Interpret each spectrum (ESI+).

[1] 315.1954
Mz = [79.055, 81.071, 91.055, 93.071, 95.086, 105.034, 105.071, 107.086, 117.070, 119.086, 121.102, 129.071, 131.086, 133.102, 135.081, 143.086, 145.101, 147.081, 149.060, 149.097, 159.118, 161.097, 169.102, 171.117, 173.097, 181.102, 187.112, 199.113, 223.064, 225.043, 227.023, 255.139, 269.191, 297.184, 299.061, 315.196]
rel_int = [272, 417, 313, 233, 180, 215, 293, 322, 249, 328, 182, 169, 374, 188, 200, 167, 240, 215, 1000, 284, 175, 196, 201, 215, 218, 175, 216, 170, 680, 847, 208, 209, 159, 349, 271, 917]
ann = ["C6H7+", "C6H9+", "C7H7+", "C7H9+", "C7H11+", "C7H5O+", "C8H9+", "C8H11+", "C9H9+", "C9H11+", "C9H13+", "C10H9+", "C10H11+", "C10H13+", "C9H11O+", "C11H11+", "C11H13+", "C10H11O+", "C9H9O2+", "C10H13O+", "C12H15+", "C11H13O+", "C13H13+", "C13H15+", "C12H13O+", "C14H13+", "C13H15O+", "C14H15O+", "", "", "", "C17H19O2+", "C19H25O+", "", "", "C20H27O3+ precursor"]
Annotation: Composition C20H27O3+; not identified further. (p = 1.00). Elutes at 11.8 min.

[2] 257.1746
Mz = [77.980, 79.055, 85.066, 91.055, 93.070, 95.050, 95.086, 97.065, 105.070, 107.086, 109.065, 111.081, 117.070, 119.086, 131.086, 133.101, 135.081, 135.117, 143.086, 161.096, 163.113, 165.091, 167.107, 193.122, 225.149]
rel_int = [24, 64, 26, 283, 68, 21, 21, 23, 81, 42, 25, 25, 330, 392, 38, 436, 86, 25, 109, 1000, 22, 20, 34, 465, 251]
ann = ["", "C6H7+", "", "C7H7+", "C7H9+", "", "", "", "C8H9+", "C8H11+", "", "", "C9H9+", "C9H11+", "", "C10H13+", "C9H11O+", "", "C11H11+", "C11H13O+", "", "", "", "C12H17O2+", "C13H21O3+"]
Annotation: C14H25O4+; most likely C14H24O4 as [M+H]+. No structure assigned. (p = 0.95). Elutes at 11.2 min.
Ranked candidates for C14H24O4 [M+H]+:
- 7% COC(=O)CCCC=CCC=CCC(OC)OC (in silico)
- 5% 4,4,9,9-tetramethoxycyclodeca-1,6-diene, COC1(OC)CC=CCC(OC)(OC)CC=CC1
- 88% something else

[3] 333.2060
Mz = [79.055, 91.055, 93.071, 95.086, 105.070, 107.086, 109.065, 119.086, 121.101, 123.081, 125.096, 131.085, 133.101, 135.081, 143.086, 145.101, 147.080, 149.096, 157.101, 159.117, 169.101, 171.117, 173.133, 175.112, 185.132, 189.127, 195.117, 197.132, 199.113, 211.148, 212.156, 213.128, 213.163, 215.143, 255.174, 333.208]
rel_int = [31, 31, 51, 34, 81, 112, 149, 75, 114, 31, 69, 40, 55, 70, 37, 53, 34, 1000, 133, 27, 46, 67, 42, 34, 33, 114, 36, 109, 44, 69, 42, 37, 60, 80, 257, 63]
ann = ["", "", "C7H9+", "", "C8H9+", "C8H11+", "C7H9O+", "C9H11+", "C9H13+", "", "C8H13O+", "C10H11+", "C10H13+", "C9H11O+", "", "C11H13+", "", "C10H13O+", "C12H13+", "", "C13H13+", "C13H15+", "C13H17+", "", "", "C13H17O+", "", "C15H17+", "C14H15O+", "C16H19+", "", "", "", "C15H19O+", "C18H23O+", "C20H29O4+ precursor"]
Annotation: Composition C20H29O4+; not identified further. (p = 1.00). Elutes at 11.3 min.

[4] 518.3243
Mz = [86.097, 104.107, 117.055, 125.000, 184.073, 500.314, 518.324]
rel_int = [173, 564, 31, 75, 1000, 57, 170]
ann = ["C5H12N+", "C5H14NO+", "", "C2H6O4P+", "C5H15NO4P+", "C26H47NO6P+", "C26H49NO7P+ precursor"]
Annotation: LPC 18:3, C26H48NO7P, [M+H]+; lysophosphatidylcholine by its class-specific fragments. Elutes at 11.6 min.

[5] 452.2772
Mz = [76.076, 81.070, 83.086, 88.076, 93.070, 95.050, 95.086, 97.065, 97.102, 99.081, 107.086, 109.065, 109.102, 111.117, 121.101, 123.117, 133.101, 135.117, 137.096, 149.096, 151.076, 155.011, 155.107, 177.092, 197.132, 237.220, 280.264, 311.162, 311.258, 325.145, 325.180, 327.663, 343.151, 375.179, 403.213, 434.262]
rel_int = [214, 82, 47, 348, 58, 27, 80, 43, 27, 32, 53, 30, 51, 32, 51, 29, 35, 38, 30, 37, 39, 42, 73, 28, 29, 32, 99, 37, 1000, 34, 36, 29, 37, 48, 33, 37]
ann = ["C3H10NO+", "C6H9+", "C6H11+", "C4H10NO+", "C7H9+", "", "C7H11+", "C6H9O+", "", "", "C8H11+", "", "C8H13+", "", "C9H13+", "", "", "", "", "", "", "C3H8O5P+", "C9H15O2+", "", "", "", "C18H34NO+", "", "C19H35O3+", "", "", "", "", "", "", ""]
Annotation: Fragments are those of a lysophosphatidylethanolamine. Mass fits LPE 16:1, C21H42NO7P, as [M+H]+. Elutes at 11.6 min.

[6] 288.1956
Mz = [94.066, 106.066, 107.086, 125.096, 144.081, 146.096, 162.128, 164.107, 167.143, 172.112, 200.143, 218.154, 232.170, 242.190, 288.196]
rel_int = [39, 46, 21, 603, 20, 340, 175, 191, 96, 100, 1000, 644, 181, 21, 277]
ann = ["", "C7H8N+", "", "C8H13O+", "", "C10H12N+", "C11H16N+", "C10H14NO+", "C11H19O+", "C12H14N+", "C14H18N+", "C14H20NO+", "C15H22NO+", "", "C18H26NO2+ precursor"]
Annotation: Composition C18H26NO2+; not identified further. (p = 0.99). Elutes at 11.6 min.

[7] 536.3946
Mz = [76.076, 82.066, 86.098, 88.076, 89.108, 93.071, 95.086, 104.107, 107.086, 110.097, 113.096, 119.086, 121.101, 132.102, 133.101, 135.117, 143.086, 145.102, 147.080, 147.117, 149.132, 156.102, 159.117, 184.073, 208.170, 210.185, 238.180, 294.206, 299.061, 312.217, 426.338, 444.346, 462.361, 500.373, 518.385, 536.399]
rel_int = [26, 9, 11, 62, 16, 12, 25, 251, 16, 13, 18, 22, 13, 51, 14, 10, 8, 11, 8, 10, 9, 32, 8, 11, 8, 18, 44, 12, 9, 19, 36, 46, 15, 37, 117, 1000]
ann = ["C3H10NO+", "", "C5H12N+", "C4H10NO+", "", "C7H9+", "C7H11+", "C5H14NO+", "C8H11+", "C7H12N+", "C7H13O+", "C9H11+", "C9H13+", "C6H14NO2+", "C10H13+", "", "", "C11H13+", "", "", "", "C8H14NO2+", "", "", "", "C13H24NO+", "", "C17H28NO3+", "", "C17H30NO4+", "C28H44NO2+", "", "C28H48NO4+", "C31H50NO4+", "C31H52NO5+", "C31H54NO6+ precursor"]
Annotation: Ion C31H54NO6+; neutral C31H53NO6, RDBE 6; structure open. Elutes at 11.4 min.

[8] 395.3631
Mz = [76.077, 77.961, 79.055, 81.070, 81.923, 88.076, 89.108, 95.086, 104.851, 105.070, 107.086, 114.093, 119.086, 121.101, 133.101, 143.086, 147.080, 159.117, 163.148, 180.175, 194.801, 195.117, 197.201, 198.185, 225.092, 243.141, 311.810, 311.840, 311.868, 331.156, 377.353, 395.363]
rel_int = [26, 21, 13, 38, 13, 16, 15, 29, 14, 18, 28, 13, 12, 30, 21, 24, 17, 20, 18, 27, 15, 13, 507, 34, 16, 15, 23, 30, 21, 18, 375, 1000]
ann = ["C3H10NO+", "", "", "C6H9+", "", "", "", "C7H11+", "", "", "C8H11+", "", "", "C9H13+", "C10H13+", "C11H11+", "", "", "", "C12H22N+", "", "", "C12H25N2+", "C12H24NO+", "", "", "", "", "", "", "C24H45N2O+", "C24H47N2O2+ precursor"]
Annotation: Ion formula probably C24H47N2O2+. (p = 0.78). Elutes at 11.9 min.

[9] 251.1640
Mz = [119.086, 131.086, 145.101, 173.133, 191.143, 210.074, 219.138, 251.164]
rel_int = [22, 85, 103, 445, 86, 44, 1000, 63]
ann = ["", "C10H11+", "C11H13+", "C13H17+", "C13H19O+", "", "C14H19O2+", "C15H23O3+ precursor"]
Annotation: C15H23O3+; most likely C15H22O3 as [M+H]+. No structure assigned. (p = 0.96). Elutes at 11.4 min.
Ranked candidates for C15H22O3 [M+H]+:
- 6% C=C1C2CCC(C)(C)C1CCC(=O)C2C(=O)OC
- 4% 3-(2-adamantyl)-2-(methoxymethyl)prop-2-enoic acid, COCC(=CC1C2CC3CC(C2)CC1C3)C(=O)O
- 90% something else

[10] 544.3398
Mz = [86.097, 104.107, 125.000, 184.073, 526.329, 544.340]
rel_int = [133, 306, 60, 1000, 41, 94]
ann = ["C5H12N+", "C5H14NO+", "C2H6O4P+", "C5H15NO4P+", "C28H49NO6P+", "C28H51NO7P+ precursor"]
Annotation: Lipid: LPC 20:4 (C28H50NO7P, [M+H]+). Elutes at 11.8 min.

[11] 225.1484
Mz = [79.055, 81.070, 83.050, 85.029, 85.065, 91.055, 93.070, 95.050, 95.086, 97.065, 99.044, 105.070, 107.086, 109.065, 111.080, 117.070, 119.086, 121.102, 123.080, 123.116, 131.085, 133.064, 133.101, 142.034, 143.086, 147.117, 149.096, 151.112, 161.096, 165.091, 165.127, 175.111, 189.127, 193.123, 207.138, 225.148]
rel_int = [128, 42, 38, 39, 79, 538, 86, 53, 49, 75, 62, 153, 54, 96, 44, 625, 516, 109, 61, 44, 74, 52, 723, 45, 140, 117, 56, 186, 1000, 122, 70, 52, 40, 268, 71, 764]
ann = ["C6H7+", "C6H9+", "", "", "C5H9O+", "C7H7+", "C7H9+", "C6H7O+", "C7H11+", "C6H9O+", "C5H7O2+", "C8H9+", "C8H11+", "C7H9O+", "C7H11O+", "C9H9+", "C9H11+", "C9H13+", "C8H11O+", "C9H15+", "C10H11+", "", "C10H13+", "", "C11H11+", "C11H15+", "C10H13O+", "C10H15O+", "C11H13O+", "C10H13O2+", "C11H17O+", "", "", "C12H17O2+", "", "C13H21O3+ precursor"]
Annotation: Composition C13H21O3+; not identified further. (p = 1.00). Elutes at 11.2 min.

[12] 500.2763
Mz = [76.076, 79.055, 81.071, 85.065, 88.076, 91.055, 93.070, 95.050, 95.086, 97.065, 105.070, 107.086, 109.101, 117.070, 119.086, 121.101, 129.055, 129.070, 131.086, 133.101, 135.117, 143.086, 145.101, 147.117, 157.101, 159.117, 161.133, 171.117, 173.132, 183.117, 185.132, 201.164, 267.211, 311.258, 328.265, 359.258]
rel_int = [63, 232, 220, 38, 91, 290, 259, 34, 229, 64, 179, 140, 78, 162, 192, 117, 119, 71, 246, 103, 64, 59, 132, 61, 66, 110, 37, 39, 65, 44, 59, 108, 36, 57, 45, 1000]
ann = ["C3H10NO+", "C6H7+", "C6H9+", "", "C4H10NO+", "C7H7+", "C7H9+", "", "C7H11+", "C6H9O+", "C8H9+", "C8H11+", "C8H13+", "C9H9+", "C9H11+", "C9H13+", "C6H9O3+", "C10H9+", "C10H11+", "C10H13+", "C10H15+", "C11H11+", "C11H13+", "C11H15+", "C12H13+", "C12H15+", "", "", "C13H17+", "C14H15+", "C14H17+", "C15H21+", "", "C19H35O3+", "C22H34NO+", "C23H35O3+"]
Annotation: lysophosphatidylethanolamine; LPE 20:5; C25H42NO7P; [M+H]+. Elutes at 11.5 min.

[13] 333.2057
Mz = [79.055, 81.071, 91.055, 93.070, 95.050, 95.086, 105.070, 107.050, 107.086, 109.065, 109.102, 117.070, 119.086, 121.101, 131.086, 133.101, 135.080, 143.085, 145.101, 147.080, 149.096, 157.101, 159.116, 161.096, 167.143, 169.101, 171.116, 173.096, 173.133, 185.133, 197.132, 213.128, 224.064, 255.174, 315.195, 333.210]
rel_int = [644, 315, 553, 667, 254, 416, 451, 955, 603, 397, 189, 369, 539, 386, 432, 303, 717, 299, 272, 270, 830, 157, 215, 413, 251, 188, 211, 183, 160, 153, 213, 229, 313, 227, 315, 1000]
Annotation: No confident match or formula. Elutes at 11.7 min.

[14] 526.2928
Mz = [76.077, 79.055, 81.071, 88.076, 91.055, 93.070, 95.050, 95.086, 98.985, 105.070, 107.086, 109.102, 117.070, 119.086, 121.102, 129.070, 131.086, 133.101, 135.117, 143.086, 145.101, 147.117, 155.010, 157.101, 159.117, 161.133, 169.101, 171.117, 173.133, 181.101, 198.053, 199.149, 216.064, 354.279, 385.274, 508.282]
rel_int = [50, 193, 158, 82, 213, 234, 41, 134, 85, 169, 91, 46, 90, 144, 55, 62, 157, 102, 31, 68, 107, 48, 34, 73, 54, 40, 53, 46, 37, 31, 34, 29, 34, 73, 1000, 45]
ann = ["C3H10NO+", "C6H7+", "C6H9+", "C4H10NO+", "C7H7+", "C7H9+", "C6H7O+", "C7H11+", "H4O4P+", "C8H9+", "C8H11+", "C8H13+", "C9H9+", "C9H11+", "C9H13+", "C10H9+", "C10H11+", "C10H13+", "", "C11H11+", "C11H13+", "C11H15+", "", "C12H13+", "C12H15+", "C12H17+", "", "C13H15+", "", "", "", "", "", "", "", "C27H43NO6P+"]
Annotation: LPE 22:6, C27H44NO7P, [M+H]+; lysophosphatidylethanolamine by its class-specific fragments. Elutes at 11.8 min.

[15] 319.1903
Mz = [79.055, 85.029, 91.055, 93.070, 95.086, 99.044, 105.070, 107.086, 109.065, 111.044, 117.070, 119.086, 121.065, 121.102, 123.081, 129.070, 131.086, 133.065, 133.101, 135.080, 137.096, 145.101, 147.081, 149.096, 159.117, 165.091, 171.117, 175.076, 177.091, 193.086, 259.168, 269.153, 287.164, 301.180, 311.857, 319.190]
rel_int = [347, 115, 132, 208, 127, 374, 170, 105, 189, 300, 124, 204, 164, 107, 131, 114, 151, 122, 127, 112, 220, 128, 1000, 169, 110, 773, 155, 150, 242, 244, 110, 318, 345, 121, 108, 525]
ann = ["C6H7+", "C4H5O2+", "C7H7+", "C7H9+", "C7H11+", "C5H7O2+", "C8H9+", "C8H11+", "C7H9O+", "C6H7O2+", "C9H9+", "C9H11+", "C8H9O+", "C9H13+", "C8H11O+", "C10H9+", "C10H11+", "C9H9O+", "C10H13+", "C9H11O+", "C9H13O+", "C11H13+", "C10H11O+", "C10H13O+", "C12H15+", "C10H13O2+", "C13H15+", "C11H11O2+", "", "C11H13O3+", "", "C18H21O2+", "", "C19H25O3+", "", "C19H27O4+ precursor"]
Annotation: Composition C19H27O4+; not identified further. (p = 1.00). Elutes at 11.9 min.

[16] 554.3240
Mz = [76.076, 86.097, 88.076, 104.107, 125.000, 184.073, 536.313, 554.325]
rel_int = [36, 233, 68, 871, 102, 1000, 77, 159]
ann = ["", "C5H12N+", "C4H10NO+", "C5H14NO+", "C2H6O4P+", "C5H15NO4P+", "C29H47NO6P+", "C29H49NO7P+ precursor"]
Annotation: Lipid: LPC 21:6 (C29H48NO7P, [M+H]+). The chain is known only by its carbons and double bonds. Elutes at 11.7 min.

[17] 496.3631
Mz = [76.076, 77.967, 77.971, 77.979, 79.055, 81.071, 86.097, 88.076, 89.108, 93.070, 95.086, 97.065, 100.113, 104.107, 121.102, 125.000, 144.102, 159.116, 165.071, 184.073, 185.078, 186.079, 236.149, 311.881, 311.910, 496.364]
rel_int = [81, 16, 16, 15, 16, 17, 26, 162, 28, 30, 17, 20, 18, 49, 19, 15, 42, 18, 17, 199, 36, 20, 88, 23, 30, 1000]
ann = ["C3H10NO+", "", "", "", "C6H7+", "C6H9+", "", "C4H10NO+", "", "C7H9+", "C7H11+", "C6H9O+", "C6H14N+", "", "C9H13+", "", "C7H14NO2+", "", "C13H9+", "", "", "", "C10H22NO5+", "", "", "C28H50NO6+ precursor"]
Annotation: lyso-DGTS or lyso-DGTA betaine lipid; LDGTS 18:3; C28H49NO6; [M+H]+. Elutes at 11.3 min.

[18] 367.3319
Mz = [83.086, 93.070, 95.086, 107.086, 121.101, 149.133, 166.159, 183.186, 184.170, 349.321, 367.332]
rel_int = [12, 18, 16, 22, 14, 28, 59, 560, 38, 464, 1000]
ann = ["", "", "", "", "", "C11H17+", "C11H20N+", "C11H23N2+", "C11H22NO+", "C22H41N2O+", "C22H43N2O2+ precursor"]
Annotation: Composition C22H43N2O2+; not identified further. Likely class: Lactams. (p = 0.98). Elutes at 11.4 min.

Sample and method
Source given for the study: environmental samples
MS platform: Q Exactive
Preparation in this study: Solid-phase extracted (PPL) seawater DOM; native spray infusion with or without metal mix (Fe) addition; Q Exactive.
Treatment: no metal added
Setting: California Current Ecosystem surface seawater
Material: surface seawater DOM (PPL extract)
Method: native electrospray, Q Exactive
Study: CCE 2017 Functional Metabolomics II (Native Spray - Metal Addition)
Tags: DOM, Native ESI, Functional Metabolomics
